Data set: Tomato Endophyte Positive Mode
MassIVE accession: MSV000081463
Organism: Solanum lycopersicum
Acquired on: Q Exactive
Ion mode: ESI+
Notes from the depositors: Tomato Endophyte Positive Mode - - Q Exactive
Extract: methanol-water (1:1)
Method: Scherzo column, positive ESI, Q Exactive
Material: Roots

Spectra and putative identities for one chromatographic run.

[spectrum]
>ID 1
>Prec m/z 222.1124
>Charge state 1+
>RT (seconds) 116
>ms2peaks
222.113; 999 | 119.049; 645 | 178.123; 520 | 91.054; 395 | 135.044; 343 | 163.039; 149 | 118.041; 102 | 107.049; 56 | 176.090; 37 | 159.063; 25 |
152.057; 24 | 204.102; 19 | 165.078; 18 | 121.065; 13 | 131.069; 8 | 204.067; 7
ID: Ion formula C12H16NO3+; adduct and structure open. Estimated probability 1.00.
Fragment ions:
  222.113: C12H16NO3+ precursor
  178.123: C11H16NO+ loss of CO2
  163.039: C9H7O3+ loss of C3H9N
  135.044: C8H7O2+ loss of C4H9NO
  119.049: C8H7O+ loss of C4H9NO2
  118.041: C8H6O+•
  107.049: C7H7O+ loss of C5H9NO2
  91.054: C7H7+ loss of C5H9NO3

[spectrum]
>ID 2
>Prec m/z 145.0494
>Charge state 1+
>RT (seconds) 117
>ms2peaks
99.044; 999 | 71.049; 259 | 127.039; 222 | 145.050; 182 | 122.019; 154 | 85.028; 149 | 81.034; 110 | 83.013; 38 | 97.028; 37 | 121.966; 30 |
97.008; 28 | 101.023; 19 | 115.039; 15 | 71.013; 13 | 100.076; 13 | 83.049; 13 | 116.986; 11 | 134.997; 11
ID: Ion formula C6H9O4+; adduct and structure open. Estimated probability 1.00.
Fragment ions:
  145.050: C6H9O4+ precursor
  127.039: C6H7O3+ loss of H2O
  99.044: C5H7O2+ loss of CH2O2
  85.028: C4H5O2+ loss of C2H4O2
  81.034: C5H5O+ loss of CH2O2 + H2O
  71.049: C4H7O+ loss of C2H2O3

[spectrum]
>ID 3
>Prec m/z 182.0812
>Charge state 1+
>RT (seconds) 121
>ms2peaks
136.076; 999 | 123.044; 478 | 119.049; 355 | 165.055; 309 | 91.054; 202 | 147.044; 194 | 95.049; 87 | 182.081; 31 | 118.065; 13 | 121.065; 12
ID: Ion formula C9H12NO3+; adduct and structure open. Class: Carboxylic acids and derivatives. Estimated probability 1.00.
Fragment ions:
  182.081: C9H12NO3+ precursor
  165.055: C9H9O3+ loss of NH3
  147.044: C9H7O2+ loss of H2O + NH3
  136.076: C8H10NO+ loss of CH2O2
  123.044: C7H7O2+ loss of C2H5NO
  119.049: C8H7O+ loss of CH5NO2
  95.049: C6H7O+ loss of C3H5NO2
  91.054: C7H7+ loss of C2H5NO3

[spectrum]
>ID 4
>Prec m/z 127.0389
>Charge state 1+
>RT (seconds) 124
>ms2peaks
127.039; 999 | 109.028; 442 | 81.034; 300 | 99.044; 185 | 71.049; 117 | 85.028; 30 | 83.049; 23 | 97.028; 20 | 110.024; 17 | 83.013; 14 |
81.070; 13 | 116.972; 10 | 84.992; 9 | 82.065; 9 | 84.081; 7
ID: Level 3: related to the [M+H]+ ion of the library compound, Cc1cc(O)c(C)o1, with +O -H2 (+13.9793 Da). So [M+H]+ of C6H6O3. Probably CH2 oxidized to a carbonyl; the site is not known. The link is tentative.
Fragment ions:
  127.039: C6H7O3+ precursor
  109.028: C6H5O2+ loss of H2O
  99.044: C5H7O2+ loss of CO
  85.028: C4H5O2+ loss of C2H2O
  84.992: C3HO3+ loss of C3H6
  83.013: C4H3O2+ loss of C2H4O
  81.034: C5H5O+ loss of CH2O2
  71.049: C4H7O+ loss of C2O2

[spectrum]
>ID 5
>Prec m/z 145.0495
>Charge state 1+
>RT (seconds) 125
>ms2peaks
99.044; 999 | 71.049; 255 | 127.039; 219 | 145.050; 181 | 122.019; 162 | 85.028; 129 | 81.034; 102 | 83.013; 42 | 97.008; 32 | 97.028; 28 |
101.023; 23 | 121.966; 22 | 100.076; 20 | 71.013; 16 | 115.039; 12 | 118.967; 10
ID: Ion formula C6H9O4+; adduct and structure open. Estimated probability 1.00.
Fragment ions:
  145.050: C6H9O4+ precursor
  127.039: C6H7O3+ loss of H2O
  99.044: C5H7O2+ loss of CH2O2
  85.028: C4H5O2+ loss of C2H4O2
  83.013: C4H3O2+ loss of C2H6O2
  81.034: C5H5O+ loss of CH2O2 + H2O
  71.049: C4H7O+ loss of C2H2O3

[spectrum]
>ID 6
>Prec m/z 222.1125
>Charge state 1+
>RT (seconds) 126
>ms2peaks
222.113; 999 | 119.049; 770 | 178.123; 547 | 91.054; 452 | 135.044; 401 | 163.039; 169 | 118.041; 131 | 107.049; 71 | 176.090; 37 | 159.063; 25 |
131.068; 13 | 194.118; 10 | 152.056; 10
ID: Ion formula C12H16NO3+; adduct and structure open. Estimated probability 1.00.
Fragment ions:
  222.113: C12H16NO3+ precursor
  178.123: C11H16NO+ loss of CO2
  163.039: C9H7O3+ loss of C3H9N
  135.044: C8H7O2+ loss of C4H9NO
  119.049: C8H7O+ loss of C4H9NO2
  118.041: C8H6O+•
  107.049: C7H7O+ loss of C5H9NO2
  91.054: C7H7+ loss of C5H9NO3

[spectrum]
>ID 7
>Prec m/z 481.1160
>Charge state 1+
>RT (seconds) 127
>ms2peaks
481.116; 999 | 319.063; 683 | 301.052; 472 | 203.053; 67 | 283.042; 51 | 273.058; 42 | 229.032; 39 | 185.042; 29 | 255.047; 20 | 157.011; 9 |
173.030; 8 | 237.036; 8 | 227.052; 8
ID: Likely formula C16H26O15 ([M+Na]+, ion C16H26NaO15+). Estimated probability 0.97.
Fragment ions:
  481.116: C16H26NaO15+ precursor
  319.063: C10H16NaO10+ loss of C6H10O5
  301.052: C10H14NaO9+ loss of C6H12O6
  283.042: C10H12NaO8+ loss of C6H14O7
  273.058: C9H14NaO8+
  229.032: C7H10NaO7+
  203.053: C6H12NaO6+
  185.042: C6H10NaO5+

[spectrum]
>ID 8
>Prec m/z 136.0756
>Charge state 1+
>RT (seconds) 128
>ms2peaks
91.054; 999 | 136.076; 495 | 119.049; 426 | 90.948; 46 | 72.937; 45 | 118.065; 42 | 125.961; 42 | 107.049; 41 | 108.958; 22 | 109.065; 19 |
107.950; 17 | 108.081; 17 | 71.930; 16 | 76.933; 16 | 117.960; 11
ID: Ion formula C8H10NO+; adduct and structure open. May be an in-source fragment. Estimated probability 1.00.
Fragment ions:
  136.076: C8H10NO+ precursor
  119.049: C8H7O+ loss of NH3
  118.065: C8H8N+ loss of H2O
  107.049: C7H7O+ loss of CH3N
  91.054: C7H7+ loss of CH3NO

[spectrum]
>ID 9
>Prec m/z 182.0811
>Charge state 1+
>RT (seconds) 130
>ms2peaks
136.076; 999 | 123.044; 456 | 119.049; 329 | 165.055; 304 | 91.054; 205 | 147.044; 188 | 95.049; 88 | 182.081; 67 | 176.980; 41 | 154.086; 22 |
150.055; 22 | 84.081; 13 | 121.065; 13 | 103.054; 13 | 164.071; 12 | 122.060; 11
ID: [M+H]+, C9H11NO3, NC(Cc1ccc(O)cc1)C(=O)O, Tyrosine [level 2]. Belongs to Carboxylic acids and derivatives.
Fragment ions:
  182.081: C9H12NO3+ precursor
  165.055: C9H9O3+ loss of NH3
  147.044: C9H7O2+ loss of H2O + NH3
  136.076: C8H10NO+ loss of CH2O2
  123.044: C7H7O2+ loss of C2H5NO
  119.049: C8H7O+ loss of CH5NO2
  95.049: C6H7O+ loss of C3H5NO2
  91.054: C7H7+ loss of C2H5NO3

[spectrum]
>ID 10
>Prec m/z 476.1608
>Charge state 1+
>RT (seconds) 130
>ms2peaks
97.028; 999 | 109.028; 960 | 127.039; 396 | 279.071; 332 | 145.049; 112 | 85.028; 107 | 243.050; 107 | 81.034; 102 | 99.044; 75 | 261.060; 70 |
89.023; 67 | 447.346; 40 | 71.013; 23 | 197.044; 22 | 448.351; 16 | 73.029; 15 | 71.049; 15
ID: Likely formula C16H26O15 ([M+NH4]+, ion C16H30NO15+). Class: Saccharolipids. Estimated probability 1.00.
Fragment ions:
  279.071: C10H15O9+ loss of C6H15NO6
  261.060: C10H13O8+
  243.050: C10H11O7+
  145.049: C6H9O4+
  127.039: C6H7O3+
  109.028: C6H5O2+
  99.044: C5H7O2+
  97.028: C5H5O2+
  89.023: C3H5O3+
  85.028: C4H5O2+
  81.034: C5H5O+
Ranked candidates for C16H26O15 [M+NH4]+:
  O=C(O)CC(O)C(=O)OCC1(OC2OC(CO)C(O)C(O)C2O)OC(CO)C(O)C1O (0.11)
  O=C(O)CC(O)C(=O)OCC1OC(OC2(CO)OC(CO)C(O)C2O)C(O)C(O)C1O (in silico) (0.08)
  O=C(O)CC(O)C(=O)OCC1OC(O)C(O)C(O)C1OC1OC(CO)C(O)C(O)C1O (0.07)
  none of these (0.74)

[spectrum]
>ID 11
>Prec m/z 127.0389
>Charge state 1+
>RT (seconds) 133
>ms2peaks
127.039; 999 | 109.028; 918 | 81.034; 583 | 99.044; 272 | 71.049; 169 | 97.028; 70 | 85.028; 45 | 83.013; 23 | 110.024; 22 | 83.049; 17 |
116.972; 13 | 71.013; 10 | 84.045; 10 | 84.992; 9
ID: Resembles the [M+H]+ spectrum of a known compound (Cc1cc(O)c(C)o1, m/z 113.0597); the precursor differs by +O -H2. That gives C6H6O3 ([M+H]+). Suggests CH2 oxidized to a carbonyl. Treat the relationship as a lead only. May be an in-source fragment of 10.
Fragment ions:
  127.039: C6H7O3+ precursor
  109.028: C6H5O2+ loss of H2O
  99.044: C5H7O2+ loss of CO
  85.028: C4H5O2+ loss of C2H2O
  84.992: C3HO3+ loss of C3H6
  83.013: C4H3O2+ loss of C2H4O
  81.034: C5H5O+ loss of CH2O2
  71.049: C4H7O+ loss of C2O2
  71.013: C3H3O2+ loss of C3H4O

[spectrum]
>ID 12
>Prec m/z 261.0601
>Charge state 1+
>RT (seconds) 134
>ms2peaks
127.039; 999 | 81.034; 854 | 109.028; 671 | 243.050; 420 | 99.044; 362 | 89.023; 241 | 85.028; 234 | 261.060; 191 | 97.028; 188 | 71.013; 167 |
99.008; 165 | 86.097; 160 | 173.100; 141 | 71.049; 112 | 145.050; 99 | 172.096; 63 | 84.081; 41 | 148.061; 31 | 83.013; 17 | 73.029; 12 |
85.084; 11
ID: Precursor ion composition C10H13O8+; no structure assigned.
Fragment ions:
  261.060: C10H13O8+ precursor
  243.050: C10H11O7+ loss of H2O
  145.050: C6H9O4+ loss of C4H4O4
  127.039: C6H7O3+ loss of C4H6O5
  109.028: C6H5O2+ loss of C4H8O6
  99.044: C5H7O2+ loss of C5H6O6
  99.008: C4H3O3+ loss of C6H10O5
  97.028: C5H5O2+ loss of C5H8O6
  89.023: C3H5O3+ loss of C7H8O5
  85.028: C4H5O2+ loss of C6H8O6
  81.034: C5H5O+ loss of C5H8O7
  71.049: C4H7O+ loss of C6H6O7
  71.013: C3H3O2+ loss of C7H10O6

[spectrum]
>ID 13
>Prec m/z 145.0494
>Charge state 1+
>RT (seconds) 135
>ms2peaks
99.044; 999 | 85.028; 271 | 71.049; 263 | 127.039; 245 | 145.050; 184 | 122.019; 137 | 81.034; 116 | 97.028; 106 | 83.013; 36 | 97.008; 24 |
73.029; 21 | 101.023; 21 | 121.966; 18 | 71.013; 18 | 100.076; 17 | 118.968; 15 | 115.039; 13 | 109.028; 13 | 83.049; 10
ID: Ion formula C6H9O4+; adduct and structure open. Estimated probability 1.00.
Fragment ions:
  145.050: C6H9O4+ precursor
  127.039: C6H7O3+ loss of H2O
  99.044: C5H7O2+ loss of CH2O2
  97.028: C5H5O2+ loss of CH4O2
  85.028: C4H5O2+ loss of C2H4O2
  81.034: C5H5O+ loss of CH2O2 + H2O
  71.049: C4H7O+ loss of C2H2O3

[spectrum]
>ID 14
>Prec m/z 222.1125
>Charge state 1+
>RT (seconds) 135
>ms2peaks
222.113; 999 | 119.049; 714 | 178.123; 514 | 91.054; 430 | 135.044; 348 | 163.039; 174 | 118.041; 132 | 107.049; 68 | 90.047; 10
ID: Ion formula C12H16NO3+; adduct and structure open. Estimated probability 1.00.
Fragment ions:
  222.113: C12H16NO3+ precursor
  178.123: C11H16NO+ loss of CO2
  163.039: C9H7O3+ loss of C3H9N
  135.044: C8H7O2+ loss of C4H9NO
  119.049: C8H7O+ loss of C4H9NO2
  118.041: C8H6O+•
  107.049: C7H7O+ loss of C5H9NO2
  91.054: C7H7+ loss of C5H9NO3

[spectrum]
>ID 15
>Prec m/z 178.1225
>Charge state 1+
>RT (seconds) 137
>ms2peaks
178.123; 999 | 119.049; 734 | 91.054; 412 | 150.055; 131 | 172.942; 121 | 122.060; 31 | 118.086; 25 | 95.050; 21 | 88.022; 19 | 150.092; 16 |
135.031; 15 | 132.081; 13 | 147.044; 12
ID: Ion formula C11H16NO+; adduct and structure open. Estimated probability 1.00.
Fragment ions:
  178.123: C11H16NO+ precursor
  122.060: C7H8NO+ loss of C4H8
  119.049: C8H7O+ loss of C3H9N
  91.054: C7H7+ loss of C4H9NO
Ranked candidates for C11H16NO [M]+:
  [(E)-2-(4-hydroxyphenyl)ethenyl]-trimethylazanium, C[N+](C)(C)C=Cc1ccc(O)cc1 (0.12)
  trimethyl(phenacyl)azanium, C[N+](C)(C)CC(=O)c1ccccc1 (0.10)
  trimethyl-(4-methylbenzoyl)azanium, Cc1ccc(C(=O)[N+](C)(C)C)cc1 (0.06)
  (2-formylphenyl)methyl-trimethylazanium, C[N+](C)(C)Cc1ccccc1C=O (0.05)
  none of these (0.67)

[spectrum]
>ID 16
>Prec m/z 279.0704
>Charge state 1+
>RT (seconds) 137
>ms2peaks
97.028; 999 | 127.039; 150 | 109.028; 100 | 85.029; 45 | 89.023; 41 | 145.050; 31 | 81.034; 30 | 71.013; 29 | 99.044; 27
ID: Ion formula C10H15O9+; adduct and structure open. Estimated probability 0.99.
Fragment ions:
  127.039: C6H7O3+ loss of C4H8O6
  109.028: C6H5O2+ loss of C4H10O7
  97.028: C5H5O2+ loss of C5H10O7
  89.023: C3H5O3+ loss of C7H10O6
  85.029: C4H5O2+ loss of C6H10O7

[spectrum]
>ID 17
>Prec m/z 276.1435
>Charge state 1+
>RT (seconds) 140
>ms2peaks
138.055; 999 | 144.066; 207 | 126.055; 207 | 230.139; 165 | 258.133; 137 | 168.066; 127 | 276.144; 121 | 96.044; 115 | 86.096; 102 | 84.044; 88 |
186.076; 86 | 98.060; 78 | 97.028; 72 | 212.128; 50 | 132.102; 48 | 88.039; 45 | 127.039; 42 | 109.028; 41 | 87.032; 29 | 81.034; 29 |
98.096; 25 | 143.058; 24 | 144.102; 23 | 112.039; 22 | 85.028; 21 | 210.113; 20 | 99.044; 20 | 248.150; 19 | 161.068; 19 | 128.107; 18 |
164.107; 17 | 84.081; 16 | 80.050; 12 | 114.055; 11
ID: Ion formula C12H22NO6+; adduct and structure open. Estimated probability 1.00.
Fragment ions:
  276.144: C12H22NO6+ precursor
  258.133: C12H20NO5+ loss of H2O
  230.139: C11H20NO4+ loss of CH2O2
  212.128: C11H18NO3+ loss of CH2O2 + H2O
  186.076: C8H12NO4+ loss of C4H10O2
  144.066: C6H10NO3+ loss of C6H12O3
  138.055: C7H8NO2+ loss of C5H14O4
  132.102: C6H14NO2+ loss of C6H8O4
  127.039: C6H7O3+ loss of C6H15NO3
  126.055: C6H8NO2+ loss of C6H14O4
  109.028: C6H5O2+ loss of C6H17NO4
  98.060: C5H8NO+ loss of C7H14O5
  97.028: C5H5O2+ loss of C7H17NO4
  96.044: C5H6NO+ loss of C7H16O5
  88.039: C3H6NO2+ loss of C9H16O4
  86.096: C5H12N+ loss of C7H10O6
  84.044: C4H6NO+ loss of C8H16O5
Ranked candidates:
  CC(=O)NC1C(OC2CCC2)OC(CO)C(O)C1O as [M+H]+ (0.18)
  CC(C)CC(NC(C=O)C(O)C(O)C(O)CO)C(=O)O as [M+H-H2O]+ (0.09)
  none of these (0.73)

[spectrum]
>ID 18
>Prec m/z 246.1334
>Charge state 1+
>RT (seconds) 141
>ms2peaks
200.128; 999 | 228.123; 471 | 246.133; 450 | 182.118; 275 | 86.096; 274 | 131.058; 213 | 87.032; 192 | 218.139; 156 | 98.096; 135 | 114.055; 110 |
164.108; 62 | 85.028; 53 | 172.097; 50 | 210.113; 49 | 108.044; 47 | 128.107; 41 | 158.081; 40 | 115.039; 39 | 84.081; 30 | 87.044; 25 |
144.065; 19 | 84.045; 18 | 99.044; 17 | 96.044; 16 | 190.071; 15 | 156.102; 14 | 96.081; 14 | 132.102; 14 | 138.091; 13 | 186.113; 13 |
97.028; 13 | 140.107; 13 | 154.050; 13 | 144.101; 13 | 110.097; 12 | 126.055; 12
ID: Ion formula C11H20NO5+; adduct and structure open. Class: Carboxylic acids and derivatives. Estimated probability 1.00.
Fragment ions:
  246.133: C11H20NO5+ precursor
  228.123: C11H18NO4+ loss of H2O
  218.139: C10H20NO4+ loss of CO
  210.113: C11H16NO3+ loss of 2 H2O
  200.128: C10H18NO3+ loss of CH2O2
  182.118: C10H16NO2+ loss of CH2O2 + H2O
  172.097: C8H14NO3+ loss of C3H6O2
  164.108: C10H14NO+ loss of CH6O4
  158.081: C7H12NO3+ loss of C4H8O2
  128.107: C7H14NO+ loss of C4H6O4
  114.055: C5H8NO2+ loss of C6H12O3
  108.044: C6H6NO+ loss of C5H14O4
  98.096: C6H12N+ loss of C5H8O5
  86.096: C5H12N+ loss of C6H8O5
  85.028: C4H5O2+ loss of C7H15NO3
